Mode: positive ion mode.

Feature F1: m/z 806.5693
	[86.096,37] <C5H12N+>
	[184.072,833] <C5H15NO4P+>
	[185.073,12]
	[252.191,13]
	[489.243,13]
	[505.210,13]
	[566.316,15]
	[623.496,22]
	[666.495,10]
	[747.491,84] <C43H72O8P+>
	[748.492,14]
	[788.559,385] <C46H79NO7P+>
	[789.562,65]
	[806.565,1000] <C46H81NO8P+ precursor>
What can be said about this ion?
Lipid PC 38:6 (C46H80NO8P, [M+H]+); chains and positions are not fixed. Estimated probability 0.94.

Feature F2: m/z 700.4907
	[57.070,11]
	[86.096,69] <C5H12N+>
	[133.101,5]
	[146.982,141] <C2H5NaO4P+>
	[184.073,25]
	[495.440,42] <C31H59O4+>
	[517.420,93] <C31H58NaO4+>
	[518.423,13]
	[641.414,229] <C33H63NaO8P+>
	[642.417,27]
	[700.488,1000] <C36H72NNaO8P+ precursor>
Identity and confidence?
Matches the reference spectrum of PC 28:0: C36H72NO8P, ion [M+Na]+. (phosphatidylcholine).

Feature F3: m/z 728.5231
	[86.096,42] <C5H12N+>
	[104.107,70] <C5H14NO+>
	[124.999,29]
	[184.073,1000] <C5H15NO4P+>
	[351.165,78]
	[420.046,35]
	[460.267,48]
	[460.770,42]
	[469.273,385]
	[469.775,345]
	[470.277,52]
	[518.492,63] <C34H64NO2+>
	[519.492,30]
	[728.520,939] <C40H75NO8P+ precursor>
Annotation?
Lipid: PC 32:3 (C40H74NO8P, [M+H]+).

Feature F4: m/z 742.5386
	[44.050,54] <C2H6N+>
	[184.072,186] <C9H12O4+•>
	[519.260,70]
	[523.257,89]
	[537.255,54]
	[559.191,95]
	[601.517,1000] <C39H69O4+>
	[602.519,62]
	[665.465,52]
	[720.507,50]
	[721.031,70]
	[724.535,58]
	[725.418,51]
	[742.536,320] <C41H77NO8P+ precursor>
Identity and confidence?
Ion formula C41H77NO8P+; adduct and structure open. Class: Glycerophospholipids. Estimated probability 0.98.

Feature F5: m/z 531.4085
	[57.071,213]
	[69.070,80]
	[71.085,135] <C5H11+>
	[73.029,213] <C3H5O2+>
	[83.084,38]
	[85.101,174] <C6H13+>
	[97.101,116] <C7H13+>
	[105.000,1000] <C3H5O2S+>
	[111.116,96] <C8H15+>
	[123.011,63] <C3H7O3S+>
	[146.910,39]
	[162.907,62]
	[345.207,190]
	[531.401,351] <C30H59O5S+ precursor>
What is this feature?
C30H58O5S, [M+H]+: CCCCCCCCCCCCOC(=O)CCSCCC(=O)OCCCCCCC(O)CCCCC or an isomer (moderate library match). Branching and double-bond position are not determined by this spectrum. Belongs to Organic acids and derivatives / Carboxylic acids and derivatives.

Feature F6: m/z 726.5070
	[86.097,69] <C5H12N+>
	[146.981,114] <C2H5NaO4P+>
	[162.955,6]
	[184.073,21]
	[362.157,20]
	[474.263,12]
	[521.454,28]
	[543.437,95] <C33H60NaO4+>
	[544.444,7]
	[667.430,196] <C35H65NaO8P+>
	[668.435,28]
	[726.504,1000] <C38H74NNaO8P+ precursor>
Best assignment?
Lipid PC 30:1 (C38H74NO8P, [M+Na]+); chains and positions are not fixed. Estimated probability 0.95.

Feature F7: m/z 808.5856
	[55.054,9]
	[81.069,8]
	[86.097,49] <C5H12N+>
	[146.981,9]
	[184.073,544] <C5H15NO4P+>
	[185.077,10]
	[625.517,20]
	[649.512,15]
	[748.492,16]
	[749.505,102]
	[750.503,10]
	[790.574,153] <C46H81NO7P+>
	[791.572,20]
	[808.581,1000] <C46H83NO8P+ precursor>
What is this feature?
C46H83NO8P+; most likely C46H82NO8P as [M+H]+. No structure assigned. Class: Glycerophospholipids. Estimated probability 0.91.

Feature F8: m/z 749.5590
	[86.096,39] <C5H12N+>
	[146.981,14] <C2H5NaO4P+>
	[566.489,90]
	[567.493,7]
	[690.482,286] <C38H70NNaO6P+>
	[691.484,32]
	[749.557,1000] <C41H79N2NaO6P+ precursor>
What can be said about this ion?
Lipid SM 36:3;O2 (C41H79N2O6P, [M+Na]+); chains and positions are not fixed. Estimated probability 0.97.

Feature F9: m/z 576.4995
	[67.055,100] <C5H7+>
	[81.070,166] <C6H9+>
	[95.086,194] <C7H11+>
	[97.101,63] <C7H13+>
	[109.101,111] <C8H13+>
	[123.116,95] <C9H15+>
	[137.132,100] <C10H17+>
	[195.138,66] <C12H19O2+>
	[209.153,94] <C13H21O2+>
	[279.231,1000] <C18H31O2+>
	[447.344,70]
	[523.447,79]
	[541.461,91] <C36H61O3+>
	[559.471,383] <C36H63O4+>
Annotation?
C36H66NO4+; most likely C36H62O4 as [M+NH4]+. No structure assigned. Estimated probability 0.93.

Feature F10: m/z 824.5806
	[60.083,12]
	[86.095,26] <C5H12N+>
	[104.107,12]
	[125.000,17]
	[184.073,611] <C5H15NO4P+>
	[185.072,11]
	[641.443,10]
	[641.507,8]
	[688.680,10]
	[765.471,22]
	[765.545,10]
	[766.571,22]
	[806.577,61]
	[824.578,1000] <C46H83NO9P+ precursor>
Identity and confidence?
Lipid PC 38:5;O (C46H82NO9P, [M+H]+); chains and positions are not fixed. Estimated probability 0.92.

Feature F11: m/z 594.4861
	[57.070,11]
	[60.081,16]
	[81.070,10]
	[86.096,22]
	[104.107,804] <C5H14NO+>
	[105.110,15]
	[125.000,15]
	[184.072,57] <C5H15NO4P+>
	[236.237,29]
	[279.232,14]
	[531.472,10]
	[541.460,10]
	[594.485,1000] <C32H69NO6P+ precursor>
What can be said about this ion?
Ion formula C32H69NO6P+; adduct and structure open. Class: Glycerophospholipids. Estimated probability 1.00.

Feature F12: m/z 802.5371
	[86.096,39] <C5H12N+>
	[146.981,35] <C2H5NaO4P+>
	[184.072,22] <C9H12O4+•>
	[597.483,9]
	[619.468,68]
	[743.461,141] <C41H69NaO8P+>
	[744.463,13]
	[802.535,1000] <C44H78NNaO8P+ precursor>
What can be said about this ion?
C44H78NNaO8P+; most likely C44H78NO8P as [M+Na]+. No structure assigned. Class: Glycerophospholipids. Estimated probability 0.96.

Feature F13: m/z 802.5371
	[86.096,34] <C5H12N+>
	[146.981,31] <C2H5NaO4P+>
	[184.073,6]
	[619.468,82]
	[620.469,9]
	[743.460,148] <C41H69NaO8P+>
	[744.462,17]
	[802.534,1000] <C44H78NNaO8P+ precursor>
Best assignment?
Lipid PC 36:5 (C44H78NO8P, [M+Na]+); chains and positions are not fixed. Estimated probability 0.94.

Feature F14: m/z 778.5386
	[86.097,33] <C5H12N+>
	[146.981,51] <C2H5NaO4P+>
	[184.072,6]
	[573.485,14]
	[595.468,69]
	[596.470,5]
	[719.460,154] <C39H69NaO8P+>
	[720.463,20]
	[778.535,1000] <C42H78NNaO8P+ precursor>
What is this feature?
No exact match. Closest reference: PC 34:1 ([M+Na]+ 782.5670), shifted by -4.0313 (-H4). (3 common, 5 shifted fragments) So [M+Na]+ of C42H78NO8P. Most simply four fewer hydrogens (two more double bonds or rings), position undetermined.

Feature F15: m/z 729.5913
	[86.095,18]
	[146.980,20]
	[184.073,1000] <C5H15NO4P+>
	[469.283,12]
	[470.285,17]
	[670.448,25]
	[711.560,10]
	[729.587,201] <C41H82N2O6P+ precursor>
Best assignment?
Lipid SM 36:2;O2 (C41H81N2O6P, [M+H]+); chains and positions are not fixed. Estimated probability 0.99.

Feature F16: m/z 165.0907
	[43.018,230] <C2H3O+>
	[55.054,138] <C4H7+>
	[67.054,462] <C5H7+>
	[69.035,88]
	[77.038,191] <C6H5+>
	[81.070,308] <C6H9+>
	[83.049,97] <C5H7O+>
	[91.054,219] <C7H7+>
	[107.048,110]
	[109.100,298] <C8H13+>
	[119.085,359] <C9H11+>
	[122.073,245] <C8H10O+•>
	[137.096,1000] <C9H13O+>
	[165.091,386] <C10H13O2+ precursor>
Identity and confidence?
Ion formula C10H13O2+; adduct and structure open. Estimated probability 1.00.

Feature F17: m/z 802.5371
	[86.096,30] <C5H12N+>
	[146.981,25] <C2H5NaO4P+>
	[184.072,25]
	[597.486,9]
	[619.468,86]
	[620.470,7]
	[743.460,150] <C41H69NaO8P+>
	[744.464,13]
	[802.535,1000] <C44H78NNaO8P+ precursor>
Identity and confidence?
C44H78NNaO8P+; most likely C44H78NO8P as [M+Na]+. No structure assigned. Class: Glycerophospholipids. Estimated probability 0.93.

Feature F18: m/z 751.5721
	[86.096,42] <C5H12N+>
	[146.980,20]
	[568.505,91]
	[569.508,8]
	[692.496,255] <C38H72NNaO6P+>
	[693.499,21]
	[751.572,1000] <C41H81N2NaO6P+ precursor>
Which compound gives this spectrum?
Lipid SM 36:2;O2 (C41H81N2O6P, [M+Na]+); chains and positions are not fixed. Estimated probability 0.98.

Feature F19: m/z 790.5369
	[86.096,73] <C5H12N+>
	[146.981,14] <C2H5NaO4P+>
	[184.073,12]
	[478.327,8]
	[502.326,15]
	[524.306,13]
	[597.486,8]
	[607.468,119]
	[608.470,17]
	[731.460,158] <C40H69NaO8P+>
	[732.462,27]
	[778.535,19]
	[779.535,13]
	[790.535,1000] <C43H78NNaO8P+ precursor>
What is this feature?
C43H78NNaO8P+; most likely C43H78NO8P as [M+Na]+. No structure assigned. Class: Glycerophospholipids. Estimated probability 0.92.

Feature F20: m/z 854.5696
	[86.096,27]
	[184.073,1000] <C5H15NO4P+>
	[394.249,12]
	[671.492,12]
	[836.614,59]
	[854.567,830] <C50H81NO8P+ precursor>
Annotation?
phosphatidylcholine; PC 42:10; C50H80NO8P; [M+H]+.

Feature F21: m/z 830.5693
	[86.096,25]
	[184.072,1000] <C5H15NO4P+>
	[185.074,16]
	[830.569,986] <C48H81NO8P+ precursor>
Which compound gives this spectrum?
Ion formula C48H81NO8P+; adduct and structure open. Class: Glycerophospholipids. Estimated probability 0.95.

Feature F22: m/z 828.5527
	[86.096,30] <C5H12N+>
	[146.981,33] <C2H5NaO4P+>
	[184.071,5]
	[623.502,10] <C41H67O4+>
	[645.485,79]
	[646.487,6]
	[769.476,137] <C43H71NaO8P+>
	[770.479,18]
	[828.551,1000] <C46H80NNaO8P+ precursor>
What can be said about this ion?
Ion formula C46H80NNaO8P+; adduct and structure open. Class: Glycerophospholipids. Estimated probability 0.98.

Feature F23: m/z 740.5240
	[44.051,16]
	[109.104,12]
	[184.073,350] <C5H15NO4P+>
	[263.238,12]
	[306.279,12]
	[337.277,12]
	[599.503,1000] <C39H67O4+>
	[600.504,93]
	[681.497,22]
Best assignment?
Ion formula C41H75NO8P+; adduct and structure open. Class: Glycerophospholipids. Estimated probability 0.99.

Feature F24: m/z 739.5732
	[80.057,7]
	[86.096,45] <C5H12N+>
	[146.980,29]
	[149.096,6]
	[184.074,18] <C12H10NO+>
	[556.504,125] <C35H67NNaO2+>
	[557.497,6]
	[599.503,63]
	[666.480,6]
	[680.408,6]
	[680.497,330] <C37H72NNaO6P+>
	[681.501,36]
	[726.558,6]
	[739.570,1000] <C40H81N2NaO6P+ precursor>
Identity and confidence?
C40H81N2NaO6P+; most likely C40H81N2O6P as [M+Na]+. No structure assigned. Class: Sphingolipids. Estimated probability 0.95.

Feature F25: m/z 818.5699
	[86.095,34]
	[104.107,34]
	[184.072,939] <C5H15NO4P+>
	[283.987,19]
	[429.222,17]
	[629.342,18]
	[673.495,21]
	[770.459,18]
	[795.503,17]
	[804.546,20]
	[805.553,44]
	[806.555,30]
	[807.568,77]
	[818.567,1000] <C47H81NO8P+ precursor>
Best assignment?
Ion formula C47H81NO8P+; adduct and structure open. Class: Glycerophospholipids. Estimated probability 0.94.

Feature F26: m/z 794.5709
	[86.096,22]
	[184.072,992] <C5H15NO4P+>
	[185.077,11]
	[611.495,10]
	[735.483,16]
	[794.566,1000] <C45H81NO8P+ precursor>
Best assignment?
Ion formula C45H81NO8P+; adduct and structure open. Class: Glycerophospholipids. Estimated probability 1.00.

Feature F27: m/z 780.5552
	[86.097,95] <C5H12N+>
	[118.124,19]
	[146.982,62] <C2H5NaO4P+>
	[184.071,36]
	[465.243,12]
	[489.379,6]
	[597.485,106]
	[598.102,10]
	[599.000,6]
	[699.079,6]
	[721.474,155] <C39H71NaO8P+>
	[721.898,16]
	[722.479,8]
	[780.552,1000] <C42H80NNaO8P+ precursor>
Best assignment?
C42H80NNaO8P+; most likely C42H80NO8P as [M+Na]+. No structure assigned. Class: Glycerophospholipids. Estimated probability 0.95.

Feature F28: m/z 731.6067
	[124.998,99] <C4HN2O3+>
	[184.073,1000] <C5H15NO4P+>
	[731.599,185] <C41H84N2O6P+ precursor>
Which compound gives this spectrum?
Ion formula C41H84N2O6P+; adduct and structure open. Estimated probability 0.97.

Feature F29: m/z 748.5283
	[81.070,37]
	[91.055,37]
	[133.099,48]
	[184.072,294] <C5H15NO4P+>
	[185.073,113]
	[203.179,53] <C15H23+>
	[269.223,44]
	[361.272,1000] <C23H37O3+>
	[362.274,54]
	[387.289,61] <C25H39O3+>
	[388.261,527]
	[462.294,38]
	[607.507,224] <C41H67O3+>
	[607.601,38]
Which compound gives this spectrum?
Ion formula C43H75NO7P+; adduct and structure open. Class: Glycerophospholipids. Estimated probability 1.00.

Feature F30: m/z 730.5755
	[60.081,33]
	[74.096,10]
	[86.098,14]
	[104.105,14]
	[184.073,1000] <C5H15NO4P+>
	[185.077,21]
	[730.573,228] <C41H81NO7P+ precursor>
What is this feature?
Precursor ion composition C41H81NO7P+; no structure assigned.

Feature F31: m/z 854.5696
	[86.096,43] <C5H12N+>
	[146.981,15] <C2H5NaO4P+>
	[649.517,8]
	[671.498,83]
	[672.503,6]
	[795.492,150] <C45H73NaO8P+>
	[796.494,26]
	[854.566,1000] <C48H82NNaO8P+ precursor>
What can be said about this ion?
C48H82NNaO8P+; most likely C48H82NO8P as [M+Na]+. No structure assigned. Class: Glycerophospholipids. Estimated probability 0.97.

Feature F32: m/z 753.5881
	[86.096,45] <C5H12N+>
	[87.100,6]
	[90.090,6]
	[146.981,14]
	[530.534,13]
	[570.520,91] <C36H69NNaO2+>
	[694.513,285] <C38H74NNaO6P+>
	[695.517,23]
	[711.928,6]
	[753.586,1000] <C41H83N2NaO6P+ precursor>
Best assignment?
Lipid SM 36:1;O2 (C41H83N2O6P, [M+Na]+); chains and positions are not fixed. Estimated probability 0.97.

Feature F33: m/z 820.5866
	[86.096,12]
	[184.073,939] <C5H15NO4P+>
	[185.075,10]
	[820.584,1000] <C47H83NO8P+ precursor>
What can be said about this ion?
C47H83NO8P+; most likely C47H82NO8P as [M+H]+. No structure assigned. Class: Glycerophospholipids. Estimated probability 0.94.

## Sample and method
Species: Homo sapiens
Instrument: 6545 Q-TOF LC/MS
Title: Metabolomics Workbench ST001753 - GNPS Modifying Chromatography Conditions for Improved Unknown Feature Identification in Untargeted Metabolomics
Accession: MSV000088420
